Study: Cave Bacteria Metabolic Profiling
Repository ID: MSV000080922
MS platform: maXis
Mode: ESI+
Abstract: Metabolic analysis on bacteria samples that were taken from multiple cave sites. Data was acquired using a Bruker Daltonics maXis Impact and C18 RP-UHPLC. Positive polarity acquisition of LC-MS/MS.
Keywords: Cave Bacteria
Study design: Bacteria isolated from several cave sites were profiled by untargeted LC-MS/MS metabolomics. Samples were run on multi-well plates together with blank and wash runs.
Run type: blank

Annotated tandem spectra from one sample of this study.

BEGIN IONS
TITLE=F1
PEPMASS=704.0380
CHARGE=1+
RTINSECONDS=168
219.1690 8
270.1061 8 C15H18FKN+
339.0279 10
344.9534 9
358.9668 8
364.9304 9
373.9507 8
434.1790 9
452.7973 7
455.9964 10
465.1080 9
488.1804 7
502.0505 8
510.8674 8
518.0087 10
548.1722 8
548.6982 7
552.7565 8
552.8032 9
563.8076 10
568.6890 8
570.1689 9 C25H29FNO13+ (loss of BrKO)
597.9426 8
599.0806 8
602.0163 16
603.0230 8
624.0260 14
644.0062 100 C22H24BrKNO14+ (loss of C3H5F)
645.0195 18 C23H27BrKO14+ (loss of C2H2FN)
647.0206 8 C23H26BrFKO13+ (loss of C2H3NO)
648.3157 8
653.2140 8
657.2489 9
662.0120 9
677.9771 10
678.9971 10
END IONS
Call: Formula only (level 4): ion C25H29BrFKNO14+; adduct uncertain.

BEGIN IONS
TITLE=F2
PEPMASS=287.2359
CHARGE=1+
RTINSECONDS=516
93.0693 24 C7H9+ (loss of C13H22O)
95.0867 16 C7H11+ (loss of C13H20O)
105.0689 21 C8H9+ (loss of C12H22O)
107.0857 12 C8H11+ (loss of C12H20O)
109.1001 34 C8H13+ (loss of C12H18O)
119.0880 12
121.0613 12
121.1014 22 C9H13+ (loss of C11H18O)
123.1169 53 C9H15+ (loss of C11H16O)
131.0859 20 C10H11+ (loss of C10H20O)
133.0995 21 C10H13+ (loss of C10H18O)
134.1040 16
135.0800 27 C9H11O+ (loss of C11H20)
137.0956 14 C9H13O+ (loss of C11H18)
145.0749 12
147.1158 23 C11H15+ (loss of C9H16O)
153.0749 12
157.1022 17 C12H13+ (loss of C8H18O)
159.1169 22 C12H15+ (loss of C8H16O)
161.1289 31
171.1164 24 C13H15+ (loss of C7H16O)
173.1303 20
174.1347 19
187.1463 31 C14H19+ (loss of C6H12O)
193.1579 14 C13H21O+ (loss of C7H10)
199.1482 16 C15H19+ (loss of C5H12O)
205.1559 13
215.1753 14
217.1579 11 C15H21O+ (loss of C5H10)
229.1936 20 C17H25+ (loss of C3H6O)
231.1728 13 C16H23O+ (loss of C4H8)
243.2086 16 C18H27+ (loss of C2H4O)
259.2049 21 C18H27O+ (loss of C2H4)
271.2434 12
285.2183 16
287.2362 100 C20H31O+ (precursor)
END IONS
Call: Ion formula C20H31O+; adduct and structure open. (p = 0.99)

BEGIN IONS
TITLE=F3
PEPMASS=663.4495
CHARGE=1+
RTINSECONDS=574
109.0964 4
153.0034 4
217.0842 4
245.2096 4
284.8149 5
301.1483 6
315.1992 4
327.2326 4
348.8733 4
363.2494 4
374.1690 4
383.1410 10 C22H24O4P+
384.1343 6
439.2032 37 C26H32O4P+
439.2780 4
440.2031 7
441.2371 4
495.2640 100 C30H40O4P+ (loss of C12H24)
496.2666 45
496.5905 4
497.2714 7
551.0788 4
551.3276 100 C34H48O4P+ (loss of C8H16)
551.3923 4
552.3301 28
552.3862 4
553.3369 11
607.3893 56 C38H56O4P+ (loss of C4H8)
608.3967 17
609.3945 6
622.0480 5
659.5222 7
660.4739 6
660.5197 4
661.4528 8
663.4477 40 C42H64O4P+ (precursor)
END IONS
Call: Formula C42H63O4P, ion [M+H]+. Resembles Tris(2,4-di-tert-butylphenyl)phosphate (C(C)(C)(C)c1cc(C(C)(C)C)ccc1OP(=O)(Oc1ccc(C(C)(C)C)cc1C(C)(C)C)Oc1ccc(C(C)(C)C)cc1C(C)(C)C) but not peak for peak; possibly an isomer.

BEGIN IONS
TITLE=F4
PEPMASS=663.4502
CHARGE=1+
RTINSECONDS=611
121.0657 3
122.0695 2
147.1201 4
163.1108 4
163.8249 3
177.1313 3
219.1726 12
245.0919 3
271.1620 2
294.2038 2
307.1111 4
327.0777 5
331.2657 2
363.1653 3
364.1761 2
383.1398 15 C22H24O4P+
385.1409 3
439.2018 38 C26H32O4P+
440.2034 12
440.2924 2
441.2006 5
467.5584 2
495.2645 100 C30H40O4P+ (loss of C12H24)
496.2671 29
496.4330 2
497.2701 7
528.9912 2
551.3263 63 C34H48O4P+ (loss of C8H16)
552.3298 27
553.3316 8
607.3882 47 C38H56O4P+ (loss of C4H8)
608.3899 22
609.3983 5
660.4689 5
661.4528 4
663.4511 23 C42H64O4P+ (precursor)
END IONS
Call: Putatively Tris(2,4-di-tert-butylphenyl)phosphate (C42H63O4P, [M+H]+): CC(C)(C)c1ccc(OP(=O)(Oc2ccc(C(C)(C)C)cc2C(C)(C)C)Oc2ccc(C(C)(C)C)cc2C(C)(C)C)c(C(C)(C)C)c1. Compound class: Organic phosphoric acids and derivatives.
